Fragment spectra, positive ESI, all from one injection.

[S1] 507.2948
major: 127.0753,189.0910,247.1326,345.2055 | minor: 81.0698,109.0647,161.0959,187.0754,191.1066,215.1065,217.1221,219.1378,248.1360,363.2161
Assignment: Ion formula C28H43O8+; adduct and structure open. RT = 4.7 min.
Annotated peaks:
m/z 81.0698 C6H9+
m/z 109.0647 C7H9O+
m/z 127.0753 C7H11O2+
m/z 161.0959 C11H13O+
m/z 187.0754 C12H11O2+
m/z 189.0910 C12H13O2+
m/z 191.1066 C12H15O2+
m/z 215.1065 C14H15O2+
m/z 217.1221 C14H17O2+
m/z 219.1378 C14H19O2+
m/z 247.1326 C15H19O3+
m/z 345.2055 C21H29O4+
m/z 363.2161 C21H31O5+

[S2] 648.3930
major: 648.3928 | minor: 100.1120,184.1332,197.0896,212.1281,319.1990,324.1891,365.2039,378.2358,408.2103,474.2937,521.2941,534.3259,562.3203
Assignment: C31H55N5NaO8+; most likely C31H55N5O8 as [M+Na]+. No structure assigned. Likely class: Peptidomimetics. RT = 4.7 min.
Annotated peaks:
m/z 100.1120 C6H14N+
m/z 184.1332 C10H18NO2+
m/z 197.0896 C7H14N2NaO3+
m/z 212.1281 C11H18NO3+
m/z 319.1990 C16H28N2NaO3+
m/z 324.1891 C14H27N3NaO4+
m/z 408.2103 C18H31N3NaO6+
m/z 521.2941 C24H42N4NaO7+
m/z 534.3259 C25H45N5NaO6+
m/z 562.3203 C26H45N5NaO7+ (C5H10O lost)
m/z 648.3928 precursor

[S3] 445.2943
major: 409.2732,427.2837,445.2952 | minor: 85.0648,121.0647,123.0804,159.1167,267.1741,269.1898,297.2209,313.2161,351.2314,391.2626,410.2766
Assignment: Ion formula C27H41O5+; adduct and structure open. RT = 4.7 min.
Annotated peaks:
m/z 85.0648 C5H9O+
m/z 121.0647 C8H9O+
m/z 123.0804 C8H11O+
m/z 159.1167 C12H15+
m/z 267.1741 C19H23O+
m/z 269.1898 C19H25O+
m/z 297.2209 C21H29O+
m/z 313.2161 C21H29O2+
m/z 351.2314 C24H31O2+ (C3H10O3 lost)
m/z 391.2626 C27H35O2+ (3 H2O lost)
m/z 409.2732 C27H37O3+ (2 H2O lost)
m/z 427.2837 C27H39O4+ (H2O lost)
m/z 445.2952 precursor

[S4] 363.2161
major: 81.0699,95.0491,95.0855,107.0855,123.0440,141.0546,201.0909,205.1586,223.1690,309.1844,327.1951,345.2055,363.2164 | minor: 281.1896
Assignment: Ion formula C21H31O5+; adduct and structure open. Likely class: Prenol lipids. RT = 4.7 min.
Annotated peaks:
m/z 81.0699 C6H9+
m/z 95.0491 C6H7O+
m/z 95.0855 C7H11+
m/z 107.0855 C8H11+
m/z 123.0440 C7H7O2+
m/z 141.0546 C7H9O3+
m/z 201.0909 C13H13O2+
m/z 205.1586 C14H21O+
m/z 223.1690 C14H23O2+
m/z 281.1896 C20H25O+ (CH6O4 lost)
m/z 309.1844 C21H25O2+ (3 H2O lost)
m/z 327.1951 C21H27O3+ (2 H2O lost)
m/z 345.2055 C21H29O4+ (H2O lost)
m/z 363.2164 precursor

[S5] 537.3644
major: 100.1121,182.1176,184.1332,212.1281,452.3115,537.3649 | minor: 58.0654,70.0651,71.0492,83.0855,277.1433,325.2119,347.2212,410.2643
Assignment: C28H49N4O6+; most likely C28H48N4O6 as [M+H]+. No structure assigned. RT = 4.8 min.
Annotated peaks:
m/z 58.0654 C3H8N+
m/z 70.0651 C4H8N+
m/z 71.0492 C4H7O+
m/z 83.0855 C6H11+
m/z 100.1121 C6H14N+
m/z 182.1176 C10H16NO2+
m/z 184.1332 C10H18NO2+
m/z 212.1281 C11H18NO3+
m/z 277.1433 C16H21O4+
m/z 325.2119 C17H29N2O4+
m/z 347.2212 C21H31O4+
m/z 410.2643 C21H36N3O5+
m/z 452.3115 C24H42N3O5+ (C4H7NO lost)
m/z 537.3649 precursor

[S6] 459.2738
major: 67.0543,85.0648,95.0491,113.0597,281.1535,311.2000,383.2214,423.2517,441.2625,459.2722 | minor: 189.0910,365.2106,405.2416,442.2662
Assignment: Ion formula C27H39O6+; adduct and structure open. RT = 4.8 min.
Annotated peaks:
m/z 67.0543 C5H7+
m/z 85.0648 C5H9O+
m/z 95.0491 C6H7O+
m/z 113.0597 C6H9O2+
m/z 189.0910 C12H13O2+
m/z 281.1535 C19H21O2+
m/z 311.2000 C21H27O2+
m/z 365.2106 C24H29O3+ (C3H10O3 lost)
m/z 383.2214 C24H31O4+ (C3H8O2 lost)
m/z 405.2416 C27H33O3+ (3 H2O lost)
m/z 423.2517 C27H35O4+ (2 H2O lost)
m/z 441.2625 C27H37O5+ (H2O lost)
m/z 459.2722 precursor

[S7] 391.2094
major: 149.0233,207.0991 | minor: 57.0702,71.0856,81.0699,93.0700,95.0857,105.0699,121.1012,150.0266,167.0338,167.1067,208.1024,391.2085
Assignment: Ion formula C20H32NaO6+; adduct and structure open. RT = 4.8 min.
Annotated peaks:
m/z 57.0702 C4H9+
m/z 71.0856 C5H11+
m/z 149.0233 C8H5O3+
m/z 167.0338 C8H7O4+
m/z 167.1067 C10H15O2+
m/z 207.0991 C10H16NaO3+
m/z 391.2085 precursor

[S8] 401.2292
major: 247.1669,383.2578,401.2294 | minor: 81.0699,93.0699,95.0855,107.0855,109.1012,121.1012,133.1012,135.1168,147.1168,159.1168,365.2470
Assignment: C22H34NaO5+; most likely C22H34O5 as [M+Na]+. No structure assigned. RT = 4.8 min.
Annotated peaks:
m/z 81.0699 C6H9+
m/z 93.0699 C7H9+
m/z 95.0855 C7H11+
m/z 107.0855 C8H11+
m/z 109.1012 C8H13+
m/z 121.1012 C9H13+
m/z 133.1012 C10H13+
m/z 135.1168 C10H15+
m/z 147.1168 C11H15+
m/z 159.1168 C12H15+
m/z 247.1669 C14H24NaO2+
m/z 401.2294 precursor

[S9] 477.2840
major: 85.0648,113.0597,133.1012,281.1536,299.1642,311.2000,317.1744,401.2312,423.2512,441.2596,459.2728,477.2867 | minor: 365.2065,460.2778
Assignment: Ion formula C27H41O7+; adduct and structure open. RT = 4.8 min.
Annotated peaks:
m/z 85.0648 C5H9O+
m/z 113.0597 C6H9O2+
m/z 133.1012 C10H13+
m/z 299.1642 C19H23O3+
m/z 311.2000 C21H27O2+
m/z 317.1744 C19H25O4+
m/z 401.2312 C24H33O5+ (C3H8O2 lost)
m/z 459.2728 C27H39O6+ (H2O lost)
m/z 477.2867 precursor

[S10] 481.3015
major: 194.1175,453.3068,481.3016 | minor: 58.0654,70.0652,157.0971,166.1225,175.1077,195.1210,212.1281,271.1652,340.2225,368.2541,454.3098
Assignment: C24H41N4O6+; most likely C24H40N4O6 as [M+H]+. No structure assigned. Likely class: Peptidomimetics. RT = 4.8 min.
Annotated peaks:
m/z 58.0654 C3H8N+
m/z 70.0652 C4H8N+
m/z 157.0971 C7H13N2O2+
m/z 166.1225 C10H16NO+
m/z 175.1077 C7H15N2O3+
m/z 194.1175 C11H16NO2+
m/z 212.1281 C11H18NO3+
m/z 271.1652 C13H23N2O4+
m/z 340.2225 C17H30N3O4+
m/z 368.2541 C19H34N3O4+
m/z 453.3068 C23H41N4O5+ (CO lost)
m/z 481.3016 precursor

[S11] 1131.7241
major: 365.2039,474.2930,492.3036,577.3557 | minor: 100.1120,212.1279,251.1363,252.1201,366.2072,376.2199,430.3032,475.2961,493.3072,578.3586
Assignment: Ion formula C56H100N8NaO14+; adduct and structure open. RT = 4.8 min.
Annotated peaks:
m/z 100.1120 C6H14N+

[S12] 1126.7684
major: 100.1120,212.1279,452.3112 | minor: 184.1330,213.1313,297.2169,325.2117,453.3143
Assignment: Ion formula C56H104N9O14+; adduct and structure open. This ion alone may not settle the call. RT = 4.8 min.
Annotated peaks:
m/z 100.1120 C6H14N+
m/z 184.1330 C10H18NO2+
m/z 212.1279 C11H18NO3+
m/z 325.2117 C17H29N2O4+
m/z 452.3112 C24H42N3O5+

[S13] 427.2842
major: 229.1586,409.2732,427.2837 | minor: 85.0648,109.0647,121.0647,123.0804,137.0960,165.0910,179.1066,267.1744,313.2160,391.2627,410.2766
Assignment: Ion formula C27H39O4+; adduct and structure open. RT = 4.8 min.
Annotated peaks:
m/z 85.0648 C5H9O+
m/z 109.0647 C7H9O+
m/z 121.0647 C8H9O+
m/z 123.0804 C8H11O+
m/z 137.0960 C9H13O+
m/z 165.0910 C10H13O2+
m/z 179.1066 C11H15O2+
m/z 229.1586 C16H21O+
m/z 267.1744 C19H23O+
m/z 313.2160 C21H29O2+
m/z 391.2627 C27H35O2+ (2 H2O lost)
m/z 409.2732 C27H37O3+ (H2O lost)
m/z 427.2837 precursor

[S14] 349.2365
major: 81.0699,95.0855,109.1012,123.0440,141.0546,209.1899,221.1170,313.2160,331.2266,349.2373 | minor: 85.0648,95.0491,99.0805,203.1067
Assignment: Ion formula C21H33O4+; adduct and structure open. Likely class: Prenol lipids. RT = 4.8 min.
Annotated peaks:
m/z 81.0699 C6H9+
m/z 85.0648 C5H9O+
m/z 95.0491 C6H7O+
m/z 95.0855 C7H11+
m/z 99.0805 C6H11O+
m/z 109.1012 C8H13+
m/z 123.0440 C7H7O2+
m/z 141.0546 C7H9O3+
m/z 203.1067 C13H15O2+
m/z 209.1899 C14H25O+
m/z 221.1170 C13H17O3+
m/z 313.2160 C21H29O2+ (2 H2O lost)
m/z 331.2266 C21H31O3+ (H2O lost)
m/z 349.2373 precursor

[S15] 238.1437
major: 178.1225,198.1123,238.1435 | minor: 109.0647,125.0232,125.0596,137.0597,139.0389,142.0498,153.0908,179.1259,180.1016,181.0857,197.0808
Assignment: Ion formula C13H20NO3+; adduct and structure open. RT = 4.8 min.
Annotated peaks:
m/z 125.0232 C6H5O3+
m/z 137.0597 C8H9O2+
m/z 153.0908 C9H13O2+ (C4H7NO lost)
m/z 178.1225 C11H16NO+ (C2H4O2 lost)
m/z 181.0857 C10H13O3+ (C3H7N lost)
m/z 198.1123 C10H16NO3+ (C3H4 lost)
m/z 238.1435 precursor

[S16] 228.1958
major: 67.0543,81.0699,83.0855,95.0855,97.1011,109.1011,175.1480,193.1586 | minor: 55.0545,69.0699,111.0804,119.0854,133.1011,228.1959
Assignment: Ion formula C13H26NO2+; adduct and structure open. Likely class: Fatty Acyls. RT = 4.9 min.
Annotated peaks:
m/z 55.0545 C4H7+
m/z 67.0543 C5H7+
m/z 69.0699 C5H9+
m/z 81.0699 C6H9+
m/z 83.0855 C6H11+
m/z 95.0855 C7H11+
m/z 97.1011 C7H13+
m/z 109.1011 C8H13+
m/z 111.0804 C7H11O+
m/z 119.0854 C9H11+
m/z 133.1011 C10H13+ (C3H13NO2 lost)
m/z 175.1480 C13H19+ (2 H2O + NH3 lost)
m/z 193.1586 C13H21O+ (H2O + NH3 lost)
m/z 228.1959 precursor

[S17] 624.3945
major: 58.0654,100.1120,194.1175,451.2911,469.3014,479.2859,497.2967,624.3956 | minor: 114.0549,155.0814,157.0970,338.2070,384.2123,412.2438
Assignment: C31H54N5O8+; most likely C31H53N5O8 as [M+H]+. No structure assigned. Likely class: Peptidomimetics. RT = 4.9 min.
Annotated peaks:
m/z 58.0654 C3H8N+
m/z 100.1120 C6H14N+
m/z 114.0549 C5H8NO2+
m/z 155.0814 C7H11N2O2+
m/z 157.0970 C7H13N2O2+
m/z 194.1175 C11H16NO2+
m/z 338.2070 C17H28N3O4+
m/z 384.2123 C18H30N3O6+
m/z 412.2438 C20H34N3O6+
m/z 451.2911 C23H39N4O5+
m/z 469.3014 C23H41N4O6+
m/z 479.2859 C24H39N4O6+
m/z 497.2967 C24H41N4O7+
m/z 624.3956 precursor

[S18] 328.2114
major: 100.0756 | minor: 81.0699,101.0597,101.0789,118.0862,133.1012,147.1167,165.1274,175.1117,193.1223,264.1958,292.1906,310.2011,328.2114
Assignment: Ion formula C17H30NO5+; adduct and structure open. RT = 4.9 min.
Annotated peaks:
m/z 100.0756 C5H10NO+
m/z 101.0597 C5H9O2+
m/z 118.0862 C5H12NO2+
m/z 147.1167 C11H15+
m/z 310.2011 C17H28NO4+ (H2O lost)
m/z 328.2114 precursor

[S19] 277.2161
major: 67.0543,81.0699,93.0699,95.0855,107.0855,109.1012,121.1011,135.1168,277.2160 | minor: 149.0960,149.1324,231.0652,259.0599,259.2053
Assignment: Ion formula C18H29O2+; adduct and structure open. Likely class: Fatty Acyls. Possibly formed in the source. RT = 4.9 min.
Annotated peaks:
m/z 67.0543 C5H7+
m/z 81.0699 C6H9+
m/z 93.0699 C7H9+
m/z 95.0855 C7H11+
m/z 107.0855 C8H11+
m/z 109.1012 C8H13+
m/z 121.1011 C9H13+
m/z 135.1168 C10H15+
m/z 149.0960 C10H13O+
m/z 149.1324 C11H17+
m/z 259.2053 C18H27O+ (H2O lost)
m/z 277.2160 precursor

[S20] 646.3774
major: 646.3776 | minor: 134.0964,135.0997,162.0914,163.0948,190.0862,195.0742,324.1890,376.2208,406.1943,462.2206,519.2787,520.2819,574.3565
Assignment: C31H53N5NaO8+; most likely C31H53N5O8 as [M+Na]+. No structure assigned. Likely class: Peptidomimetics. RT = 4.9 min.
Annotated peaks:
m/z 134.0964 C9H12N+
m/z 162.0914 C10H12NO+
m/z 190.0862 C11H12NO2+
m/z 195.0742 C7H12N2NaO3+
m/z 324.1890 C14H27N3NaO4+
m/z 376.2208 C18H31N3NaO4+
m/z 462.2206 C21H33N3NaO7+
m/z 519.2787 C24H40N4NaO7+
m/z 574.3565 C28H49N5NaO6+ (C3H4O2 lost)
m/z 646.3776 precursor

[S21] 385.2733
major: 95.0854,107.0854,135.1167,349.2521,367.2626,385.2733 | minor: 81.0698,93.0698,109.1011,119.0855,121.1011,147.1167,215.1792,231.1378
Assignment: Ion formula C25H37O3+; adduct and structure open. RT = 4.9 min.
Annotated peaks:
m/z 81.0698 C6H9+
m/z 93.0698 C7H9+
m/z 95.0854 C7H11+
m/z 107.0854 C8H11+
m/z 109.1011 C8H13+
m/z 119.0855 C9H11+
m/z 121.1011 C9H13+
m/z 135.1167 C10H15+
m/z 147.1167 C11H15+
m/z 215.1792 C16H23+
m/z 231.1378 C15H19O2+
m/z 349.2521 C25H33O+ (2 H2O lost)
m/z 367.2626 C25H35O2+ (H2O lost)
m/z 385.2733 precursor

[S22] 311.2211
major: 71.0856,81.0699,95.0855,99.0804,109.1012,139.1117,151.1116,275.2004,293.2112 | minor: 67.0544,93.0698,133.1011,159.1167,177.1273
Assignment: Ion formula C18H31O4+; adduct and structure open. RT = 4.9 min.
Annotated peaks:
m/z 67.0544 C5H7+
m/z 71.0856 C5H11+
m/z 81.0699 C6H9+
m/z 93.0698 C7H9+
m/z 95.0855 C7H11+
m/z 99.0804 C6H11O+
m/z 109.1012 C8H13+
m/z 133.1011 C10H13+
m/z 139.1117 C9H15O+
m/z 151.1116 C10H15O+
m/z 159.1167 C12H15+
m/z 177.1273 C12H17O+
m/z 275.2004 C18H27O2+ (2 H2O lost)
m/z 293.2112 C18H29O3+ (H2O lost)

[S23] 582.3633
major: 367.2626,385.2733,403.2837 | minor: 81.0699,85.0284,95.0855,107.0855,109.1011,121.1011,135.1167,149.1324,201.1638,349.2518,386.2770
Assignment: C31H52NO9+; most likely C31H48O9 as [M+NH4]+. No structure assigned. RT = 4.9 min.
Annotated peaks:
m/z 81.0699 C6H9+
m/z 85.0284 C4H5O2+
m/z 95.0855 C7H11+
m/z 107.0855 C8H11+
m/z 109.1011 C8H13+
m/z 121.1011 C9H13+
m/z 135.1167 C10H15+
m/z 149.1324 C11H17+
m/z 201.1638 C15H21+
m/z 385.2733 C25H37O3+
m/z 403.2837 C25H39O4+

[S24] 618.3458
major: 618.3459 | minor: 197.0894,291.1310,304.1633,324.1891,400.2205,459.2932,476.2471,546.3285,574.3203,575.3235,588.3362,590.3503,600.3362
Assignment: C29H49N5NaO8+; most likely C29H49N5O8 as [M+Na]+. No structure assigned. Likely class: Peptidomimetics. RT = 4.9 min.
Annotated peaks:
m/z 304.1633 C14H23N3NaO3+
m/z 324.1891 C14H27N3NaO4+
m/z 400.2205 C20H31N3NaO4+
m/z 546.3285 C28H44N5O6+ (CH5NaO2 lost)
m/z 574.3203 C27H45N5NaO7+ (C2H4O lost)
m/z 588.3362 C28H47N5NaO7+ (CH2O lost)
m/z 590.3503 C28H49N5NaO7+ (CO lost)
m/z 600.3362 C29H47N5NaO7+ (H2O lost)
m/z 618.3459 precursor

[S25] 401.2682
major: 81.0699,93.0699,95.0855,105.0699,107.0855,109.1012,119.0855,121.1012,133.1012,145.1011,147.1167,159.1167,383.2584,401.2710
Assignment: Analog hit: terpestacin | CC1=CCC2(C)C(=O)C(=O)C(=C(C)CO)C2CCC(C)C(O)CCC(C)=CCC1 | [M+H]+ | delta -2.0157 | -H2. (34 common, 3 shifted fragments) That gives C25H36O4 ([M+H]+). Suggests two fewer hydrogens (one more ring or double bond). The formula is firmer than the structure. RT = 4.9 min.
Annotated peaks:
m/z 81.0699 C6H9+
m/z 93.0699 C7H9+
m/z 95.0855 C7H11+
m/z 105.0699 C8H9+
m/z 107.0855 C8H11+
m/z 109.1012 C8H13+
m/z 119.0855 C9H11+
m/z 121.1012 C9H13+
m/z 133.1012 C10H13+
m/z 145.1011 C11H13+
m/z 147.1167 C11H15+
m/z 159.1167 C12H15+
m/z 383.2584 C25H35O3+ (H2O lost)
m/z 401.2710 precursor

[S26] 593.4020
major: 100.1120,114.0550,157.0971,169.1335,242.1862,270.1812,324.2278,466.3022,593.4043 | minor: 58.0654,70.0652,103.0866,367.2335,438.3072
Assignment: C30H53N6O6+; most likely C30H52N6O6 as [M+H]+. No structure assigned. RT = 5.0 min.
Annotated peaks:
m/z 58.0654 C3H8N+
m/z 70.0652 C4H8N+
m/z 100.1120 C6H14N+
m/z 103.0866 C4H11N2O+
m/z 114.0550 C5H8NO2+
m/z 157.0971 C7H13N2O2+
m/z 169.1335 C9H17N2O+
m/z 242.1862 C12H24N3O2+
m/z 270.1812 C13H24N3O3+
m/z 324.2278 C17H30N3O3+
m/z 367.2335 C18H31N4O4+
m/z 438.3072 C22H40N5O4+
m/z 466.3022 C23H40N5O5+
m/z 593.4043 precursor

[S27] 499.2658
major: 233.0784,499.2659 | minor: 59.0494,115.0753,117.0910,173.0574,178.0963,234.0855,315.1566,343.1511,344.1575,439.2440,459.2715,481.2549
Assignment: C27H40NaO7+; most likely C27H40O7 as [M+Na]+. No structure assigned. RT = 5.0 min.
Annotated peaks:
m/z 59.0494 C3H7O+
m/z 115.0753 C6H11O2+
m/z 117.0910 C6H13O2+
m/z 173.0574 C9H10NaO2+
m/z 233.0784 C11H14NaO4+
m/z 234.0855 C11H15NaO4+•
m/z 315.1566 C17H24NaO4+
m/z 343.1511 C18H24NaO5+
m/z 439.2440 C25H36NaO5+ (C2H4O2 lost)
m/z 481.2549 C27H38NaO6+ (H2O lost)
m/z 499.2659 precursor
Candidates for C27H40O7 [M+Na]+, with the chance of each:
asnovolin I, COC(=O)CCC1(C)C(C(C)(C)O)CCC(C)C12CC1(C)C(C)=C(C(=O)OC)C(=O)C(C)=C1O2, p=13%
none of these, p=87%

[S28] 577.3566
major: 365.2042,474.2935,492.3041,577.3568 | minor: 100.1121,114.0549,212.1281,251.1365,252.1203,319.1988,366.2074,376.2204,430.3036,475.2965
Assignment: C28H50N4NaO7+; most likely C28H50N4O7 as [M+Na]+. No structure assigned. RT = 5.0 min.
Annotated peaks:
m/z 100.1121 C6H14N+
m/z 114.0549 C5H8NO2+
m/z 212.1281 C11H18NO3+
m/z 251.1365 C11H20N2NaO3+
m/z 252.1203 C11H19NNaO4+
m/z 319.1988 C16H28N2NaO3+
m/z 376.2204 C18H31N3NaO4+
m/z 430.3036 C23H41N3NaO3+
m/z 474.2935 C24H41N3NaO5+
m/z 492.3041 C24H43N3NaO6+ (C4H7NO lost)
m/z 577.3568 precursor

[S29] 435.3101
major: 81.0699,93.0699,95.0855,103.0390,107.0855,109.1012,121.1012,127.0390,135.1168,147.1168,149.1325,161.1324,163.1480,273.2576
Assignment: Ion formula C26H43O5+; adduct and structure open. Likely class: Prenol lipids. RT = 5.0 min.
Annotated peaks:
m/z 81.0699 C6H9+
m/z 93.0699 C7H9+
m/z 95.0855 C7H11+
m/z 103.0390 C4H7O3+
m/z 107.0855 C8H11+
m/z 109.1012 C8H13+
m/z 121.1012 C9H13+
m/z 127.0390 C6H7O3+
m/z 135.1168 C10H15+
m/z 147.1168 C11H15+
m/z 149.1325 C11H17+
m/z 161.1324 C12H17+
m/z 163.1480 C12H19+
m/z 273.2576 C20H33+

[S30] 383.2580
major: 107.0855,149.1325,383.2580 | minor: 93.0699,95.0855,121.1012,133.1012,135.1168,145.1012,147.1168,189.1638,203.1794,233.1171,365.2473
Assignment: Level 3: related to the [M+H-H2O]+ ion of terpestacin, CC1=CCC2(C)C(=O)C(O)=C(C(C)CO)C2CC=C(C)C(O)CCC(C)=CCC1, with -H2 (-2.0157 Da). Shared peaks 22, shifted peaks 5. Ion formula C25H35O3+. Treat the relationship as a lead only. Possibly an in-source product of S25. RT = 5.0 min.
Annotated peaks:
m/z 93.0699 C7H9+
m/z 95.0855 C7H11+
m/z 107.0855 C8H11+
m/z 121.1012 C9H13+
m/z 133.1012 C10H13+
m/z 135.1168 C10H15+
m/z 145.1012 C11H13+
m/z 147.1168 C11H15+
m/z 149.1325 C11H17+
m/z 189.1638 C14H21+
m/z 365.2473 C25H33O2+ (H2O lost)
m/z 383.2580 precursor

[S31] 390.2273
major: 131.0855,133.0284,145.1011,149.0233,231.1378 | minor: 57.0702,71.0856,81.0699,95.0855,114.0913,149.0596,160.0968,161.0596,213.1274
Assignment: Ion formula C22H32NO5+; adduct and structure open. Likely class: Naphthofurans. RT = 5.0 min.
Annotated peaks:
m/z 57.0702 C4H9+
m/z 71.0856 C5H11+
m/z 81.0699 C6H9+
m/z 95.0855 C7H11+
m/z 114.0913 C6H12NO+
m/z 131.0855 C10H11+
m/z 133.0284 C8H5O2+
m/z 145.1011 C11H13+
m/z 149.0233 C8H5O3+
m/z 149.0596 C9H9O2+
m/z 160.0968 C7H14NO3+
m/z 161.0596 C10H9O2+
m/z 213.1274 C15H17O+
m/z 231.1378 C15H19O2+

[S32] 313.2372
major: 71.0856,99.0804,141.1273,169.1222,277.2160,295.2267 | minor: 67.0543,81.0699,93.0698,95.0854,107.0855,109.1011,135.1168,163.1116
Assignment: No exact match. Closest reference: FA 18:2;O ([M+H]+ 297.2424), shifted by +15.9949 (+O). 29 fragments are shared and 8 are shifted. Ion C18H33O4+, neutral C18H32O4. Reads as an extra oxygen (hydroxylated or oxidized form). Treat the relationship as a lead only. RT = 5.0 min.
Annotated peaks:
m/z 67.0543 C5H7+
m/z 71.0856 C5H11+
m/z 81.0699 C6H9+
m/z 93.0698 C7H9+
m/z 95.0854 C7H11+
m/z 99.0804 C6H11O+
m/z 107.0855 C8H11+
m/z 109.1011 C8H13+
m/z 135.1168 C10H15+
m/z 163.1116 C11H15O+
m/z 169.1222 C10H17O2+
m/z 277.2160 C18H29O2+ (2 H2O lost)
m/z 295.2267 C18H31O3+ (H2O lost)

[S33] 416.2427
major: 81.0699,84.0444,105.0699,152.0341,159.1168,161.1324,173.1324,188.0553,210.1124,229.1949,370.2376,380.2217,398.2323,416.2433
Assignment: C24H34NO5+; most likely C24H33NO5 as [M+H]+. No structure assigned. RT = 5.0 min.
Annotated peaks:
m/z 81.0699 C6H9+
m/z 84.0444 C4H6NO+
m/z 105.0699 C8H9+
m/z 152.0341 C7H6NO3+
m/z 159.1168 C12H15+
m/z 161.1324 C12H17+
m/z 173.1324 C13H17+
m/z 188.0553 C7H10NO5+
m/z 210.1124 C11H16NO3+
m/z 229.1949 C17H25+
m/z 370.2376 C23H32NO3+ (CH2O2 lost)
m/z 380.2217 C24H30NO3+ (2 H2O lost)
m/z 398.2323 C24H32NO4+ (H2O lost)
m/z 416.2433 precursor

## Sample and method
Organism: Alternaria
Acquired on: Q Exactive
Sample metadata: material: fungal culture extract; method: C18 reverse phase, positive ESI, Q Exactive; extract: ethyl acetate; time: 3 weeks
Project: Chemical and Genetic Fungal Diversity
Tags: LCMS, ALTERNARIA
Repository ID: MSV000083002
